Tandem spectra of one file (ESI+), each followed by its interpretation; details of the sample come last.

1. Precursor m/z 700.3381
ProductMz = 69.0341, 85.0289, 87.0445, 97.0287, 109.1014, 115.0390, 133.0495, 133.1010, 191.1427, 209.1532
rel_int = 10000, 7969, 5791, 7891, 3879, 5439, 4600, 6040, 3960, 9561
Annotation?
Ion C30H54NO17+, likely [M+NH4]+ of C30H50O17; structure open. Estimated probability 0.97. Collision energy 27.5.
Annotated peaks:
- 209.1532: C13H21O2+
- 191.1427: C13H19O+
- 133.1010: C10H13+
- 133.0495: C5H9O4+
- 115.0390: C5H7O3+
- 109.1014: C8H13+
- 97.0287: C5H5O2+
- 87.0445: C4H7O2+
- 85.0289: C4H5O2+
- 69.0341: C4H5O+

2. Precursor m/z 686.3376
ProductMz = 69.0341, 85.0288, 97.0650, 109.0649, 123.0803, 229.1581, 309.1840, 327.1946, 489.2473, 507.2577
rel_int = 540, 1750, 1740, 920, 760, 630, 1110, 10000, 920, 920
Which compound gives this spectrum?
Ion C33H52NO14+, likely [M+NH4]+ of C33H48O14; structure open. Estimated probability 0.99. Collision energy 27.5.
Annotated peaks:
- 507.2577: C27H39O9+
- 489.2473: C27H37O8+
- 327.1946: C21H27O3+
- 229.1581: C16H21O+
- 123.0803: C8H11O+
- 109.0649: C7H9O+
- 97.0650: C6H9O+
- 85.0288: C4H5O2+
- 69.0341: C4H5O+

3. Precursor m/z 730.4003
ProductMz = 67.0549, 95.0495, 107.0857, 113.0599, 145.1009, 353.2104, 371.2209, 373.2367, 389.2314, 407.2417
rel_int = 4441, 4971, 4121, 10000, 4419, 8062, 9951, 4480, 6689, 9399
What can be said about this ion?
Ion C36H60NO14+, likely [M+NH4]+ of C36H56O14; structure open. Estimated probability 1.00. Collision energy 27.5.
Chance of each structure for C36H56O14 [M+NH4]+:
- COC1CC(OC2CCC3(C)C4CCC5(C)C(C6=CC(=O)OC6)CCC5(O)C4(O)CCC3(O)C2)OC(C)C1OC1OC(CO)C(O)C(O)C1O: 0.10
- something else: 0.90
Annotated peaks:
- 389.2314: C23H33O5+
- 373.2367: C23H33O4+
- 371.2209: C23H31O4+
- 353.2104: C23H29O3+
- 145.1009: C11H13+
- 113.0599: C6H9O2+
- 107.0857: C8H11+
- 95.0495: C6H7O+
- 67.0549: C5H7+

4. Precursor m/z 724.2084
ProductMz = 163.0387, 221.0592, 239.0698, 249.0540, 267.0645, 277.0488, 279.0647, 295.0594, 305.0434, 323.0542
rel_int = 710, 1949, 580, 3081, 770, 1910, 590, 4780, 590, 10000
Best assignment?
Ion C32H38NO18+, likely [M+NH4]+ of C32H34O18; structure open. Estimated probability 0.96. Collision energy 27.5.
Chance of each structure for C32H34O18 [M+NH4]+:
- O=C(OC1CC(O)(C(=O)O)CC(O)C1O)C1=Cc2cc(O)c(O)cc2C(c2ccc(O)c(O)c2)C1C(=O)OC1CC(O)(C(=O)O)CC(O)C1O: 0.13
- O=C(C=Cc1ccc(O)c2c1C(C(=O)OC1CC(O)(C(=O)O)CC(O)C1O)C(c1ccc(O)c(O)c1)O2)OC1CC(O)(C(=O)O)CC(O)C1O: 0.06
- O=C(C=Cc1cc(O)c2c(c1)C(C(=O)OC1CC(O)(C(=O)O)CC(O)C1O)C(c1ccc(O)c(O)c1)O2)OC1CC(O)(C(=O)O)CC(O)C1O: 0.05
- something else: 0.76
Annotated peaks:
- 323.0542: C18H11O6+
- 295.0594: C17H11O5+
- 279.0647: C17H11O4+
- 277.0488: C17H9O4+
- 267.0645: C16H11O4+
- 249.0540: C16H9O3+
- 239.0698: C15H11O3+
- 221.0592: C15H9O2+
- 163.0387: C9H7O3+

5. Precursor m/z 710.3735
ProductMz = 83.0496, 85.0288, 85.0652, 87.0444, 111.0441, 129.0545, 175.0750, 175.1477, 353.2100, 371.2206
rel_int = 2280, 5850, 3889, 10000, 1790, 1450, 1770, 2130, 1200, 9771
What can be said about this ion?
Ion C36H56NO13+, likely [M+NH4]+ of C36H52O13; structure open. Estimated probability 1.00. Collision energy 27.5.
Chance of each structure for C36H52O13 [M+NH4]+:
- Dehydroadynerigenin glucosyldigitaloside, COC1C(O)C(OC2CCC3(C)C(CCC45OC46CC=C(C4=CC(=O)OC4)C6(C)CCC35)C2)OC(C)C1OC1OC(CO)C(O)C(O)C1O: 0.12
- something else: 0.88
Annotated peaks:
- 175.1477: C13H19+
- 175.0750: C11H11O2+
- 129.0545: C6H9O3+
- 111.0441: C6H7O2+
- 87.0444: C4H7O2+
- 85.0652: C5H9O+
- 85.0288: C4H5O2+
- 83.0496: C5H7O+

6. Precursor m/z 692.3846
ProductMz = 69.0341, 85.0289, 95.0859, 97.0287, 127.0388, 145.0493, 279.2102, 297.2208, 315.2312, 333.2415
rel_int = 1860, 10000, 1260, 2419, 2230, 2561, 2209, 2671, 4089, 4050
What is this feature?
Ion C33H58NO14+, likely [M+NH4]+ of C33H54O14; structure open. Estimated probability 0.99. Collision energy 27.5.
Annotated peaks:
- 333.2415: C21H33O3+
- 315.2312: C21H31O2+
- 297.2208: C21H29O+
- 279.2102: C21H27+
- 145.0493: C6H9O4+
- 127.0388: C6H7O3+
- 97.0287: C5H5O2+
- 95.0859: C7H11+
- 85.0289: C4H5O2+
- 69.0341: C4H5O+

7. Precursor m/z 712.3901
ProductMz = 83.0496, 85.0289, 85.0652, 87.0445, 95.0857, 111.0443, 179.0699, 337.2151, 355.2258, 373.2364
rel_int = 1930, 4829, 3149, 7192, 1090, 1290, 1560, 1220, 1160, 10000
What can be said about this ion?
Ion C36H58NO13+, likely [M+NH4]+ of C36H54O13; structure open. Estimated probability 0.98. Collision energy 27.5.
Chance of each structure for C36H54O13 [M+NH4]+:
- COC1C(O)C(OC2CCC3(C)C(CCC4C3CCC3(C)C(C5=CC(=O)OC5)=CCC43O)C2)OC(C)C1OC1OC(CO)C(O)C(O)C1O: 0.14
- COC1C(O)C(OC2CCC3(C)C(CCC45OC46CCC(C4=CC(=O)OC4)C6(C)CCC35)C2)OC(C)C1OC1OC(CO)C(O)C(O)C1O: 0.04
- COC1C(O)C(OC2CCC3(C)C(CCC45CCC(C6=CC(=O)OC6)C(C)(CCC43)C5=O)C2)OC(C)C1OC1OC(CO)C(O)C(O)C1O: 0.04
- something else: 0.78
Annotated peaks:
- 373.2364: C23H33O4+
- 179.0699: C10H11O3+
- 111.0443: C6H7O2+
- 95.0857: C7H11+
- 87.0445: C4H7O2+
- 85.0652: C5H9O+
- 85.0289: C4H5O2+
- 83.0496: C5H7O+

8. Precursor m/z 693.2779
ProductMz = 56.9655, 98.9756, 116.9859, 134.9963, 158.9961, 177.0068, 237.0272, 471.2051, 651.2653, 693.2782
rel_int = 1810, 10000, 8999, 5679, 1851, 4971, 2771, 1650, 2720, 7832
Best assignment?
No confident match or formula. Collision energy 27.5.

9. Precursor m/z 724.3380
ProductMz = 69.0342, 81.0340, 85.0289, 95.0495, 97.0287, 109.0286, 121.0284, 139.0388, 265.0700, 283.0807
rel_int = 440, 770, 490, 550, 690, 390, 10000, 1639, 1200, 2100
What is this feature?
Level 4: C32H50O17 | [M+NH4]+. Collision energy 27.5.
Annotated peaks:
- 283.0807: C13H15O7+
- 265.0700: C13H13O6+
- 139.0388: C7H7O3+
- 121.0284: C7H5O2+
- 97.0287: C5H5O2+
- 95.0495: C6H7O+
- 85.0289: C4H5O2+
- 81.0340: C5H5O+
- 69.0342: C4H5O+

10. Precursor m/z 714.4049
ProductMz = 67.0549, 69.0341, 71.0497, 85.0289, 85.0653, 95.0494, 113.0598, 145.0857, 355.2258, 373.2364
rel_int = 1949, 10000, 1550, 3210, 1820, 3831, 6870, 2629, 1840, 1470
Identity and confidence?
Ion C36H60NO13+, likely [M+NH4]+ of C36H56O13; structure open. Estimated probability 0.95. Collision energy 27.5.
Chance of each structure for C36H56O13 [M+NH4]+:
- Periplocin, COC1CC(OC2CCC3(C)C4CCC5(C)C(C6=CC(=O)OC6)CCC5(O)C4CCC3(O)C2)OC(C)C1OC1OC(CO)C(O)C(O)C1O: 0.17
- COC1CC(OC2CCC3(C)C(CCC(=O)C3CCC3(C)C(O)CCC3C3=CC(=O)OC3)C2)OC(C)C1OC1OC(CO)C(O)C(O)C1O: 0.05
- something else: 0.78
Annotated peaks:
- 373.2364: C23H33O4+
- 145.0857: C7H13O3+
- 113.0598: C6H9O2+
- 95.0494: C6H7O+
- 85.0653: C5H9O+
- 85.0289: C4H5O2+
- 71.0497: C4H7O+
- 69.0341: C4H5O+
- 67.0549: C5H7+

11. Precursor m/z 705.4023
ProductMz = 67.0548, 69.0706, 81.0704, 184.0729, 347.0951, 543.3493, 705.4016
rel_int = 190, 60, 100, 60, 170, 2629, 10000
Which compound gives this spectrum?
Ion C33H62NaO14+, likely [M+Na]+ of C33H62O14; structure open. Likely class: Glycerolipids. Estimated probability 0.96. Collision energy 27.5.
Annotated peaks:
- 705.4016: precursor
- 543.3493: C27H52NaO9+
- 347.0951: C12H20NaO10+
- 67.0548: C5H7+

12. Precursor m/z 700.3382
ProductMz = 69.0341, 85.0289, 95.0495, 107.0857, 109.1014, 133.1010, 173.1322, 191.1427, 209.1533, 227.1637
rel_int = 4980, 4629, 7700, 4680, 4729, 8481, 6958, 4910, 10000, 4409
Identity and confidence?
Ion C30H54NO17+, likely [M+NH4]+ of C30H50O17; structure open. Estimated probability 0.97. Collision energy 27.5.
Annotated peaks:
- 227.1637: C13H23O3+
- 209.1533: C13H21O2+
- 191.1427: C13H19O+
- 173.1322: C13H17+
- 133.1010: C10H13+
- 109.1014: C8H13+
- 107.0857: C8H11+
- 95.0495: C6H7O+
- 85.0289: C4H5O2+
- 69.0341: C4H5O+

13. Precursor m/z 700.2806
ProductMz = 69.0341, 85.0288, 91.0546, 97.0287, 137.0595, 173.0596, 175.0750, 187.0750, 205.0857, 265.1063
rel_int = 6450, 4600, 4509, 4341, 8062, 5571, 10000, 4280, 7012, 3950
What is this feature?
Ion C32H46NO16+, likely [M+NH4]+ of C32H42O16; structure open. Likely class: Lignan glycosides. Estimated probability 0.92. Collision energy 27.5.
Annotated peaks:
- 265.1063: C14H17O5+
- 205.0857: C12H13O3+
- 187.0750: C12H11O2+
- 175.0750: C11H11O2+
- 173.0596: C11H9O2+
- 137.0595: C8H9O2+
- 97.0287: C5H5O2+
- 91.0546: C7H7+
- 85.0288: C4H5O2+
- 69.0341: C4H5O+

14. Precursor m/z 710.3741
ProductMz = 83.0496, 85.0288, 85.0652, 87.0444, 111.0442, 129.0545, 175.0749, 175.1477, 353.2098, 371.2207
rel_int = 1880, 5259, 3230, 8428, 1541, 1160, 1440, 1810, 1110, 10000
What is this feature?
Ion C36H56NO13+, likely [M+NH4]+ of C36H52O13; structure open. Estimated probability 1.00. Collision energy 27.5.
Chance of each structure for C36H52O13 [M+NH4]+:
- Dehydroadynerigenin glucosyldigitaloside, COC1C(O)C(OC2CCC3(C)C(CCC45OC46CC=C(C4=CC(=O)OC4)C6(C)CCC35)C2)OC(C)C1OC1OC(CO)C(O)C(O)C1O: 0.12
- something else: 0.88
Annotated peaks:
- 371.2207: C23H31O4+
- 175.1477: C13H19+
- 175.0749: C11H11O2+
- 129.0545: C6H9O3+
- 111.0442: C6H7O2+
- 87.0444: C4H7O2+
- 85.0652: C5H9O+
- 85.0288: C4H5O2+
- 83.0496: C5H7O+

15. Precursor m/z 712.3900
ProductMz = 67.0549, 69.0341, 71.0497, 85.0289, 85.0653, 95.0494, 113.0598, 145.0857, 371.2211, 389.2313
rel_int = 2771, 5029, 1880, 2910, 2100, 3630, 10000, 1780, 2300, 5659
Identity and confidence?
Ion C36H58NO13+, likely [M+NH4]+ of C36H54O13; structure open. Estimated probability 1.00. Collision energy 27.5.
Annotated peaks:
- 389.2313: C23H33O5+
- 371.2211: C23H31O4+
- 145.0857: C7H13O3+
- 113.0598: C6H9O2+
- 95.0494: C6H7O+
- 85.0653: C5H9O+
- 85.0289: C4H5O2+
- 71.0497: C4H7O+
- 69.0341: C4H5O+
- 67.0549: C5H7+

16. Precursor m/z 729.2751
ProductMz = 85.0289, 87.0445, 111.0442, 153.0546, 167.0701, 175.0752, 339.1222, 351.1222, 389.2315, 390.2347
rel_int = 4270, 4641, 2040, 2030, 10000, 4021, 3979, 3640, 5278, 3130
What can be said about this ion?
Composition C37H45O15+; not identified further. Estimated probability 0.93. Collision energy 27.5.
Annotated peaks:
- 390.2347: C30H30+•
- 389.2315: C23H33O5+
- 351.1222: C21H19O5+
- 339.1222: C20H19O5+
- 175.0752: C11H11O2+
- 167.0701: C9H11O3+
- 153.0546: C8H9O3+
- 111.0442: C6H7O2+
- 87.0445: C4H7O2+
- 85.0289: C4H5O2+

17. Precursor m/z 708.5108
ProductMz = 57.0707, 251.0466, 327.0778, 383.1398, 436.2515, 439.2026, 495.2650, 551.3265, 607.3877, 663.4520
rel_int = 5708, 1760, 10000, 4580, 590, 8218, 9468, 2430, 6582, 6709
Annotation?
Not annotated. Collision energy 27.5.

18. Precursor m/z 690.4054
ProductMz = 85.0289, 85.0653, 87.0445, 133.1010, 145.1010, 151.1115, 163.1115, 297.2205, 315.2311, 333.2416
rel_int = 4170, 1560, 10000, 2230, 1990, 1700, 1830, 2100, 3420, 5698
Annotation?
Ion C34H60NO13+, likely [M+NH4]+ of C34H56O13; structure open. Estimated probability 0.99. Collision energy 27.5.
Annotated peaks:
- 333.2416: C21H33O3+
- 315.2311: C21H31O2+
- 297.2205: C21H29O+
- 163.1115: C11H15O+
- 151.1115: C10H15O+
- 145.1010: C11H13+
- 133.1010: C10H13+
- 87.0445: C4H7O2+
- 85.0653: C5H9O+
- 85.0289: C4H5O2+

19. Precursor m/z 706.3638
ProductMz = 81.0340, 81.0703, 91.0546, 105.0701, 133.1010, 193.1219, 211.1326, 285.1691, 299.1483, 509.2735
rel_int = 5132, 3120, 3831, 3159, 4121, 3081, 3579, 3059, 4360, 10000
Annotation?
Ion C33H56NO15+, likely [M+NH4]+ of C33H52O15; structure open. Estimated probability 0.98. Collision energy 27.5.
Annotated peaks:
- 509.2735: C27H41O9+
- 299.1483: C15H23O6+
- 285.1691: C15H25O5+
- 211.1326: C12H19O3+
- 193.1219: C12H17O2+
- 133.1010: C10H13+
- 105.0701: C8H9+
- 91.0546: C7H7+
- 81.0703: C6H9+
- 81.0340: C5H5O+

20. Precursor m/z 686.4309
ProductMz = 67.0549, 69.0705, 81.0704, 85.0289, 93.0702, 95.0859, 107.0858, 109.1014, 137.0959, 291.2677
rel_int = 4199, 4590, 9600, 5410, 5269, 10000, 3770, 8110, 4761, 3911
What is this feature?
Ion C32H64NO14+, likely [M+NH4]+ of C32H60O14; structure open. Estimated probability 0.91. Collision energy 27.5.
Annotated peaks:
- 291.2677: C20H35O+
- 137.0959: C9H13O+
- 109.1014: C8H13+
- 107.0858: C8H11+
- 95.0859: C7H11+
- 93.0702: C7H9+
- 85.0289: C4H5O2+
- 81.0704: C6H9+
- 69.0705: C5H9+
- 67.0549: C5H7+

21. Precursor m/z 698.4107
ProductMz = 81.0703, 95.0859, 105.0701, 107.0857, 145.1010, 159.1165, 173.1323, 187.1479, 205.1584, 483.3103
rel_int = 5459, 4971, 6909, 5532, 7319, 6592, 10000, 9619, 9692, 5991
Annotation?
Ion C36H60NO12+, likely [M+NH4]+ of C36H56O12; structure open. Likely class: Prenol lipids. Estimated probability 0.99. Collision energy 27.5.
Annotated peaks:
- 205.1584: C14H21O+
- 187.1479: C14H19+
- 173.1323: C13H17+
- 159.1165: C12H15+
- 145.1010: C11H13+
- 107.0857: C8H11+
- 105.0701: C8H9+
- 95.0859: C7H11+
- 81.0703: C6H9+

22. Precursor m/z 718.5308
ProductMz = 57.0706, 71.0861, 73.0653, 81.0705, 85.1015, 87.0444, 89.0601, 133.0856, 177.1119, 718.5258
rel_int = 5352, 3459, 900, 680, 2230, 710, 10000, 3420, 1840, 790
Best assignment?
Ion C35H76NO13+, likely [M+NH4]+ of C35H72O13; structure open. Likely class: Organooxygen compounds. Estimated probability 0.97. Collision energy 27.5.
Chance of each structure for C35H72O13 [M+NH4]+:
- CCCCCCCCCCCOCCOCCOCCOCCOCCOCCOCCOCCOCCOCCOCCOCCO: 0.48
- something else: 0.52
Annotated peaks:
- 718.5258: precursor
- 177.1119: C8H17O4+
- 133.0856: C6H13O3+
- 89.0601: C4H9O2+
- 87.0444: C4H7O2+
- 85.1015: C6H13+
- 81.0705: C6H9+
- 73.0653: C4H9O+
- 71.0861: C5H11+
- 57.0706: C4H9+

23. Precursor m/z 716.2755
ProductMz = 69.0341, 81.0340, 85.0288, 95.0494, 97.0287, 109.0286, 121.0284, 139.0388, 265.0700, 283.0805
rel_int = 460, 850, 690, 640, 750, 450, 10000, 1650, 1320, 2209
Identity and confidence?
Ion C32H46NO17+, likely [M+NH4]+ of C32H42O17; structure open. Estimated probability 0.76. Collision energy 27.5.
Annotated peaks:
- 283.0805: C13H15O7+
- 265.0700: C13H13O6+
- 139.0388: C7H7O3+
- 121.0284: C7H5O2+
- 109.0286: C6H5O2+
- 97.0287: C5H5O2+
- 95.0494: C6H7O+
- 85.0288: C4H5O2+
- 81.0340: C5H5O+
- 69.0341: C4H5O+

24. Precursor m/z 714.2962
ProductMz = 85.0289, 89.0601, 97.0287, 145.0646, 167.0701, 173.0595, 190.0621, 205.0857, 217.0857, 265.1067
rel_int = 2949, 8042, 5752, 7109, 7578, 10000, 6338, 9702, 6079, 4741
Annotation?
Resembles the [M+NH4]+ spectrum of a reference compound (COc1cc(C2OCC3C(c4cc(OC)c(OC5OC(CO)C(O)C(O)C5OC5OC(C)C(O)C(O)C5O)c(OC)c4)OCC23)cc(OC)c1O, m/z 744.3073); the precursor differs by -CH2O. Ion C33H48NO16+, neutral C33H44O16. The link is tentative. Collision energy 27.5.
Annotated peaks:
- 265.1067: C14H17O5+
- 217.0857: C13H13O3+
- 205.0857: C12H13O3+
- 190.0621: C11H10O3+•
- 173.0595: C11H9O2+
- 167.0701: C9H11O3+
- 145.0646: C10H9O+
- 97.0287: C5H5O2+
- 85.0289: C4H5O2+

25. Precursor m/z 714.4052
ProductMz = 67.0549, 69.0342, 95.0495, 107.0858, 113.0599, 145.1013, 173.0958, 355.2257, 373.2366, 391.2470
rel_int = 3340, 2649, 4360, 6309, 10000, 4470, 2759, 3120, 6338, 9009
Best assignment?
Ion C36H60NO13+, likely [M+NH4]+ of C36H56O13; structure open. Estimated probability 1.00. Collision energy 27.5.
Chance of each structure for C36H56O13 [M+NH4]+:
- Periplocin, COC1CC(OC2CCC3(C)C4CCC5(C)C(C6=CC(=O)OC6)CCC5(O)C4CCC3(O)C2)OC(C)C1OC1OC(CO)C(O)C(O)C1O: 0.17
- COC1CC(OC2CCC3(C)C(CCC(=O)C3CCC3(C)C(O)CCC3C3=CC(=O)OC3)C2)OC(C)C1OC1OC(CO)C(O)C(O)C1O: 0.05
- something else: 0.78
Annotated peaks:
- 391.2470: C23H35O5+
- 373.2366: C23H33O4+
- 173.0958: C12H13O+
- 145.1013: C11H13+
- 113.0599: C6H9O2+
- 107.0858: C8H11+
- 95.0495: C6H7O+
- 69.0342: C4H5O+
- 67.0549: C5H7+

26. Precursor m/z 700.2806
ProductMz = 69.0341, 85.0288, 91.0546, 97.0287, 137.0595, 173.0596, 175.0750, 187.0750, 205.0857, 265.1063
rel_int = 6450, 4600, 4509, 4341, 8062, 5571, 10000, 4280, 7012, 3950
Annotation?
Ion C32H46NO16+, likely [M+NH4]+ of C32H42O16; structure open. Likely class: Lignan glycosides. Estimated probability 0.92. Collision energy 27.5.
Annotated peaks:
- 265.1063: C14H17O5+
- 205.0857: C12H13O3+
- 187.0750: C12H11O2+
- 175.0750: C11H11O2+
- 173.0596: C11H9O2+
- 137.0595: C8H9O2+
- 97.0287: C5H5O2+
- 91.0546: C7H7+
- 85.0288: C4H5O2+
- 69.0341: C4H5O+

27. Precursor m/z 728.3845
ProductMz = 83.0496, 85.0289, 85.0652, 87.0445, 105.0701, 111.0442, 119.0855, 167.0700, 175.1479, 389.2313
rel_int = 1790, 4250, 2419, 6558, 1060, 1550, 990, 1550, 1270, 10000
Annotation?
Ion C36H58NO14+, likely [M+NH4]+ of C36H54O14; structure open. Estimated probability 1.00. Collision energy 27.5.
Chance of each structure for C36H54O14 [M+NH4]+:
- COC1C(O)C(OC2CCC3(C)C(C2)CC2OC24C3CCC2(C)C(C3=CC(=O)OC3)CCC24O)OC(C)C1OC1OC(CO)C(O)C(O)C1O: 0.08
- COC1C(O)C(OC2CCC3(C)C(CCC4(O)C3CCC3(C)C(C5=CC(=O)OC5)=CCC34O)C2)OC(C)C1OC1OC(CO)C(O)C(O)C1O: 0.07
- COC1C(O)C(OC2CCC3(C)C(C2)CC2OC24C3CCC2(C)C(C3=CC(=O)OC3)CCC24O)OC(C)C1OC1OC(O)C(O)C(O)C1CO: 0.05
- something else: 0.80
Annotated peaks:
- 389.2313: C23H33O5+
- 175.1479: C13H19+
- 167.0700: C9H11O3+
- 119.0855: C9H11+
- 111.0442: C6H7O2+
- 105.0701: C8H9+
- 87.0445: C4H7O2+
- 85.0652: C5H9O+
- 85.0289: C4H5O2+
- 83.0496: C5H7O+

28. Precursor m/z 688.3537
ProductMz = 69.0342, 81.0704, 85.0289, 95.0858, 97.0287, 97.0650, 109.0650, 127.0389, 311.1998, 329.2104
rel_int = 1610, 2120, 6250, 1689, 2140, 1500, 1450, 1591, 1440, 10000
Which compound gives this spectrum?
Ion C33H54NO14+, likely [M+NH4]+ of C33H50O14; structure open. Estimated probability 0.99. Collision energy 27.5.
Annotated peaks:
- 329.2104: C21H29O3+
- 311.1998: C21H27O2+
- 127.0389: C6H7O3+
- 109.0650: C7H9O+
- 97.0650: C6H9O+
- 97.0287: C5H5O2+
- 95.0858: C7H11+
- 85.0289: C4H5O2+
- 81.0704: C6H9+
- 69.0342: C4H5O+

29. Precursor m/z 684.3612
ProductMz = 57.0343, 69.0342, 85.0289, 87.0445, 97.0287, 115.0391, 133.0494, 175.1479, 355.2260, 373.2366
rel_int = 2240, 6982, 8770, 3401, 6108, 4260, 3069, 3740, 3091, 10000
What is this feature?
Ion C34H54NO13+, likely [M+NH4]+ of C34H50O13; structure open. Likely class: Steroids and steroid derivatives. Estimated probability 0.98. Collision energy 27.5.
Annotated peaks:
- 373.2366: C23H33O4+
- 355.2260: C23H31O3+
- 175.1479: C13H19+
- 133.0494: C5H9O4+
- 115.0391: C5H7O3+
- 97.0287: C5H5O2+
- 87.0445: C4H7O2+
- 85.0289: C4H5O2+
- 69.0342: C4H5O+
- 57.0343: C3H5O+

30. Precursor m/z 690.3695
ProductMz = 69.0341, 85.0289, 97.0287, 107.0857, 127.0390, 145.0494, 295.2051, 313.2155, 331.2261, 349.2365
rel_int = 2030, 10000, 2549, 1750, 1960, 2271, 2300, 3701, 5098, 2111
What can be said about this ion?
Ion C33H56NO14+, likely [M+NH4]+ of C33H52O14; structure open. Likely class: Steroids and steroid derivatives. Estimated probability 0.98. Collision energy 27.5.
Annotated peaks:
- 349.2365: C21H33O4+
- 331.2261: C21H31O3+
- 313.2155: C21H29O2+
- 295.2051: C21H27O+
- 145.0494: C6H9O4+
- 127.0390: C6H7O3+
- 107.0857: C8H11+
- 97.0287: C5H5O2+
- 85.0289: C4H5O2+
- 69.0341: C4H5O+

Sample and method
Organism listed for the study: Crataegus pinnatifida
MS platform: Q Exactive
Study: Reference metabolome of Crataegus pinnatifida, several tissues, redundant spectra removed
